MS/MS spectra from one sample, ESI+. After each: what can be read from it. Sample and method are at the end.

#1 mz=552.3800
[86.096,41] = C5H12N+
[110.072,6] = C5H8N3+
[126.055,7] = C6H8NO2+
[183.149,42] = C10H19N2O+
[211.144,42] = C11H19N2O2+
[213.123,7] = C10H17N2O3+
[229.155,100] = C11H21N2O3+
[324.227,19] = C17H30N3O3+
[342.240,8] = C17H32N3O4+
[552.378,23] = C28H50N5O6+ precursor
C28H50N5O6+; most likely C28H49N5O6 as [M+H]+. No structure assigned. Confidence 0.99. Retention 184 s.
Structure candidates for C28H49N5O6 [M+H]+, most likely first: CC(C)CC(N)C(=O)N1CCCC1C(=O)NC(CC(C)C)C(=O)N1CCCC1C(=O)NC(CC(C)C)C(=O)O (0.33); CCC(C)C(N)C(=O)N1CCCC1C(=O)NC(C(=O)N1CCCC1C(=O)NC(C(=O)O)C(C)CC)C(C)CC (in silico) (0.10); not listed (0.57)

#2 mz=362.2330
[86.096,18] = C5H12N+
[91.054,4]
[105.033,5] = C7H5O+
[119.086,8] = C9H11+
[131.086,11] = C10H11+
[143.085,4]
[157.101,5] = C12H13+
[159.081,4]
[185.096,21] = C13H13O+ (C8H19NO3 lost)
[185.133,14] = C14H17+ (C7H15NO4 lost)
[203.143,10] = C14H19O+ (C7H13NO3 lost)
[213.127,32] = C15H17O+ (C6H15NO3 lost)
[231.138,100] = C15H19O2+ (C6H13NO2 lost)
[316.228,5] = C20H30NO2+ (CH2O2 lost)
[344.222,8] = C21H30NO3+ (H2O lost)
[362.234,12] = C21H32NO4+ precursor
Composition C21H32NO4+; not identified further. Confidence 1.00. Retention 204 s.

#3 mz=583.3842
[86.096,100] = C5H12N+
[110.071,4]
[197.128,5] = C10H17N2O2+
[229.154,92] = C11H21N2O3+
[242.150,44] = C11H20N3O3+
[327.239,11] = C16H31N4O3+
[339.203,3]
[342.240,3]
[355.234,9] = C17H31N4O4+
C28H51N6O7+; most likely C28H50N6O7 as [M+H]+. No structure assigned. Confidence 0.99. Retention 185 s.

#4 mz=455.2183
[145.029,14] = C9H5O2+
[177.055,50] = C10H9O3+
[191.070,100] = C11H11O3+
[279.170,25] = C15H23N2O3+ (C10H8O3 lost)
C25H31N2O6+; most likely C25H30N2O6 as [M+H]+. No structure assigned. Confidence 0.98. Retention 210 s.

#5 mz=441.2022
[89.107,4]
[117.033,3] = C8H5O+
[145.028,27] = C9H5O2+
[177.055,100] = C10H9O3+ feruloyl acylium
[248.128,4] = C14H18NO3+ (C10H11NO3 lost)
[265.154,34] = C14H21N2O3+ (C10H8O3 lost)
C24H28N2O6, seen as [M+H]+. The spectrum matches Diferuloyl putrescine, COc1cc(C=CC(=O)NCCCCNC(=O)C=Cc2ccc(O)c(OC)c2)ccc1O (MSI level 2). A positional isomer or stereoisomer could give the same spectrum. Retention 179 s.

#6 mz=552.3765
[86.097,35] = C5H12N+
[98.060,5] = C5H8NO+
[110.071,6] = C5H8N3+
[183.150,33] = C10H19N2O+
[211.144,44] = C11H19N2O2+
[229.155,100] = C11H21N2O3+
[324.227,14] = C17H30N3O3+
[342.240,6] = C17H32N3O4+
[552.378,21] = C28H50N5O6+ precursor
C28H50N5O6+; most likely C28H49N5O6 as [M+H]+. No structure assigned. Confidence 1.00. Retention 186 s.
Structure candidates for C28H49N5O6 [M+H]+, most likely first: CC(C)CC(N)C(=O)N1CCCC1C(=O)NC(CC(C)C)C(=O)N1CCCC1C(=O)NC(CC(C)C)C(=O)O (0.33); CCC(C)C(N)C(=O)N1CCCC1C(=O)NC(C(=O)N1CCCC1C(=O)NC(C(=O)O)C(C)CC)C(C)CC (in silico) (0.10); not listed (0.57)

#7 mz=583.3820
[86.097,86] = C5H12N+
[183.149,4]
[197.128,7] = C10H17N2O2+
[214.156,4]
[229.155,100] = C11H21N2O3+
[242.150,43] = C11H20N3O3+
[327.239,9] = C16H31N4O3+
[342.239,7] = C17H32N3O4+
[355.234,9] = C17H31N4O4+
C28H51N6O7+; most likely C28H50N6O7 as [M+H]+. No structure assigned. Confidence 0.99. Retention 184 s.

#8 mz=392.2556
[86.096,100] = C5H12N+
[120.081,81] = C8H10N+
[149.023,8] = C8H5O3+
[180.102,88] = C10H14NO2+
[185.165,89] = C10H21N2O+
[213.160,31] = C11H21N2O2+ (C10H13NO2 lost)
[279.169,6] = C15H23N2O3+ (C6H11NO lost)
C21H34N3O4+; most likely C21H33N3O4 as [M+H]+. No structure assigned. Confidence 1.00. Retention 190 s.

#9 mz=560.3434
[86.097,28] = C5H12N+
[157.134,20] = C8H17N2O+
[185.129,18] = C9H17N2O2+
[217.135,7] = C13H17N2O+
[263.139,100] = C14H19N2O3+
[376.225,12] = C20H30N3O4+ (C9H16N2O2 lost)
C29H46N5O6+; most likely C29H45N5O6 as [M+H]+. No structure assigned. Class: Polypeptides. Confidence 0.96. Retention 196 s.

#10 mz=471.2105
[86.097,62] = C5H12N+
[116.071,4]
[119.049,5] = C8H7O+
[145.029,26] = C9H5O2+
[147.044,12] = C9H7O2+
[162.150,3]
[175.039,45] = C10H7O3+
[177.055,88] = C10H9O3+
[183.148,4] = C10H19N2O+
[199.180,24] = C11H23N2O+
[207.065,100] = C11H11O4+
[227.175,17] = C12H23N2O2+
[245.185,15]
[265.154,33] = C14H21N2O3+
[291.135,3]
[295.165,31] = C15H23N2O4+ (C10H8O3 lost)
[376.877,3]
C25H31N2O7+; most likely C25H30N2O7 as [M+H]+. No structure assigned. Confidence 0.98. Retention 186 s.
Structure candidates for C25H30N2O7 [M+H]+, most likely first: COc1cc(C=CC(=O)NCCCCNC(=O)C=Cc2cc(OC)c(O)c(OC)c2)ccc1O (in silico) (0.16); COc1cc(C=CC(=O)N(CCCCN)C(=O)C=Cc2cc(OC)c(O)c(OC)c2)ccc1O (in silico) (0.03); not listed (0.81)

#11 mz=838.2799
[145.029,11] = C9H5O2+
[169.050,14] = C8H9O4+
[177.055,100] = C10H9O3+
[303.086,4] = C16H15O6+
[345.098,5] = C18H17O7+
[M+NH4]+ of C38H44O20: Smiglaside C (Not validated), COc1cc(C=CC(=O)OCC2OC(CO)(OC3OC(COC(C)=O)C(OC(C)=O)C(O)C3OC(C)=O)C(OC(=O)C=Cc3ccc(O)c(OC)c3)C2O)ccc1O, or an isomer much like it. Confidence 0.97. Retention 232 s.
Structure candidates for C38H44O20 [M+NH4]+, most likely first: Smiglaside C (Not validated), COc1cc(C=CC(=O)OCC2OC(CO)(OC3OC(COC(C)=O)C(OC(C)=O)C(O)C3OC(C)=O)C(OC(=O)C=Cc3ccc(O)c(OC)c3)C2O)ccc1O (0.35); COc1cc(C=CC(=O)OCC2OC(COC(C)=O)(OC3OC(COC(C)=O)C(O)C(O)C3O)C(OC(=O)C=Cc3ccc(O)c(OC)c3)C2OC(C)=O)ccc1O (0.03); not listed (0.62)

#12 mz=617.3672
[84.044,4] = C4H6NO+
[86.096,54] = C5H12N+
[129.066,5] = C5H9N2O2+
[131.118,9] = C6H15N2O+
[141.066,3]
[183.149,5] = C10H19N2O+
[196.144,14] = C10H18N3O+
[197.128,21] = C10H17N2O2+
[211.144,5] = C11H19N2O2+
[214.155,30] = C10H20N3O2+
[224.139,13] = C11H18N3O2+
[225.123,13] = C11H17N2O3+
[242.150,60] = C11H20N3O3+
[263.139,100] = C14H19N2O3+
[292.201,8] = C16H26N3O2+
[337.223,8]
[338.207,11] = C17H28N3O4+
[355.234,47] = C17H31N4O4+
[376.223,15] = C20H30N3O4+
[599.354,4]
C31H49N6O7+; most likely C31H48N6O7 as [M+H]+. No structure assigned. Confidence 0.91. Retention 189 s.

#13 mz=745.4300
[84.044,28] = C4H6NO+
[86.096,100] = C5H12N+
[101.071,32] = C4H9N2O+
[120.081,9] = C8H10N+
[128.081,12] = C5H10N3O+
[129.066,12] = C5H9N2O2+
[146.093,13] = C5H12N3O2+
[211.119,14]
[212.103,8] = C9H14N3O3+
[217.135,7] = C13H17N2O+
[239.114,68]
[240.098,76]
[257.124,43]
[263.139,50] = C14H19N2O3+
[325.186,10]
[352.198,38]
[353.182,78]
[370.208,58]
[465.281,29]
[466.264,8]
[483.291,27]
[664.452,7]
C36H57N8O9+; most likely C36H56N8O9 as [M+H]+. No structure assigned. Confidence 0.99. Retention 187 s.

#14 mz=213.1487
[79.054,19] = C6H7+ (C6H14O3 lost)
[81.070,29] = C6H9+ (C6H12O3 lost)
[85.065,48] = C5H9O+ (C7H12O2 lost)
[88.076,8]
[93.070,23] = C7H9+ (C5H12O3 lost)
[95.086,5] = C7H11+ (C5H10O3 lost)
[97.065,5] = C6H9O+ (C6H12O2 lost)
[99.080,88] = C6H11O+ (C6H10O2 lost)
[107.086,19] = C8H11+ (C4H10O3 lost)
[119.086,7] = C9H11+ (C3H10O3 lost)
[121.101,100] = C9H13+ (C3H8O3 lost)
[125.096,18] = C8H13O+ (C4H8O2 lost)
[135.117,53] = C10H15+ (C2H6O3 lost)
[145.101,20] = C11H13+ (CH8O3 lost)
[153.128,41] = C10H17O+ (C2H4O2 lost)
[163.112,50] = C11H15O+ (CH6O2 lost)
[181.123,29] = C11H17O2+ (CH4O lost)
[195.137,11] = C12H19O2+ (H2O lost)
[213.148,67] = C12H21O3+ precursor
Composition C12H21O3+; not identified further. Confidence 1.00. Retention 211 s.

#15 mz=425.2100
[86.096,6] = C5H12N+
[145.028,21] = C9H5O2+
[147.044,59] = C9H7O2+
[177.055,100] = C10H9O3+
[249.160,27] = C14H21N2O2+ (C10H8O3 lost)
[279.169,32] = C15H23N2O3+ (C9H6O2 lost)
C24H29N2O5+; most likely C24H28N2O5 as [M+H]+. No structure assigned. Confidence 1.00. Retention 197 s.
Structure candidates for C24H28N2O5 [M+H]+, most likely first: COc1cc(C=CC(=O)NCCCCCNC(=O)C=Cc2ccc(O)cc2)ccc1O (in silico) (0.22); not listed (0.78)

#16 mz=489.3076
[86.096,40] = C5H12N+
[98.060,6] = C5H8NO+
[120.081,100] = C8H10N+
[126.055,8] = C6H8NO2+
[183.149,57] = C10H19N2O+
[211.144,59] = C11H19N2O2+
[217.134,84] = C13H17N2O+
[233.164,6] = C14H21N2O+
[245.128,55] = C14H17N2O2+
[263.138,31] = C14H19N2O3+
[279.170,53] = C15H23N2O3+
[358.214,18]
[376.223,67] = C20H30N3O4+ (C6H11NO lost)
[489.308,66] = C26H41N4O5+ precursor
C26H41N4O5+; most likely C26H40N4O5 as [M+H]+. No structure assigned. Confidence 0.99. Retention 190 s.

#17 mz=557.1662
[145.029,23] = C9H5O2+
[169.050,15] = C8H9O4+
[177.055,100] = C10H9O3+
Composition C28H29O12+; not identified further. Class: Cinnamic acids and derivatives. Confidence 0.91. Retention 231 s.

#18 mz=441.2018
[145.028,26] = C9H5O2+
[177.055,100] = C10H9O3+ feruloyl acylium
[248.128,4] = C14H18NO3+ (C10H11NO3 lost)
[265.154,29] = C14H21N2O3+ (C10H8O3 lost)
[M+H]+ of Diferuloyl putrescine (C24H28N2O6); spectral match. COc1cc(C=CC(=O)NCCCCNC(=O)C=Cc2ccc(O)c(OC)c2)ccc1O. Retention 193 s.

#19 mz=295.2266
[79.055,8] = C6H7+
[81.070,27] = C6H9+
[83.086,13] = C6H11+
[91.055,11] = C7H7+
[93.070,30] = C7H9+
[95.086,24] = C7H11+
[99.080,19] = C6H11O+ (C12H20O2 lost)
[109.101,7] = C8H13+ (C10H18O3 lost)
[111.080,59] = C7H11O+ (C11H20O2 lost)
[113.096,8] = C7H13O+ (C11H18O2 lost)
[119.085,12] = C9H11+ (C9H20O3 lost)
[121.102,20] = C9H13+ (C9H18O3 lost)
[123.117,8] = C9H15+ (C9H16O3 lost)
[133.101,28] = C10H13+ (C8H18O3 lost)
[147.117,12] = C11H15+ (C7H16O3 lost)
[149.133,9] = C11H17+ (C7H14O3 lost)
[151.112,22] = C10H15O+ (C8H16O2 lost)
[165.128,24] = C11H17O+ (C7H14O2 lost)
[179.144,7] = C12H19O+ (C6H12O2 lost)
[259.206,9] = C18H27O+ (2 H2O lost)
[277.216,100] = C18H29O2+ (H2O lost)
[295.226,43] = C18H31O3+ precursor
Composition C18H31O3+; not identified further. May be an in-source fragment. Confidence 1.00. Retention 238 s.

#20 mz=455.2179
[145.028,24] = C9H5O2+
[177.055,100] = C10H9O3+
[279.170,33] = C15H23N2O3+ (C10H8O3 lost)
[455.218,4] = C25H31N2O6+ precursor
C25H31N2O6+; most likely C25H30N2O6 as [M+H]+. No structure assigned. Class: Cinnamic acids and derivatives. Confidence 1.00. Retention 205 s.
Structure candidates for C25H30N2O6 [M+H]+, most likely first: COc1cc(C=CC(=O)NCCCCCNC(=O)C=Cc2ccc(O)c(OC)c2)ccc1O (in silico) (0.21); not listed (0.79)

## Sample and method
Organism: Zea mays, Bacillus subtilis
Instrument: Q-Exactive
Preparation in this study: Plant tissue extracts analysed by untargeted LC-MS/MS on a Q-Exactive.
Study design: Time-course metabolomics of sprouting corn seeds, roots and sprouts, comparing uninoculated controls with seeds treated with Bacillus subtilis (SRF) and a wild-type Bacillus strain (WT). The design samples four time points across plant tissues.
Time: time point T2
Material: seed
Title: Corn Time Laps II
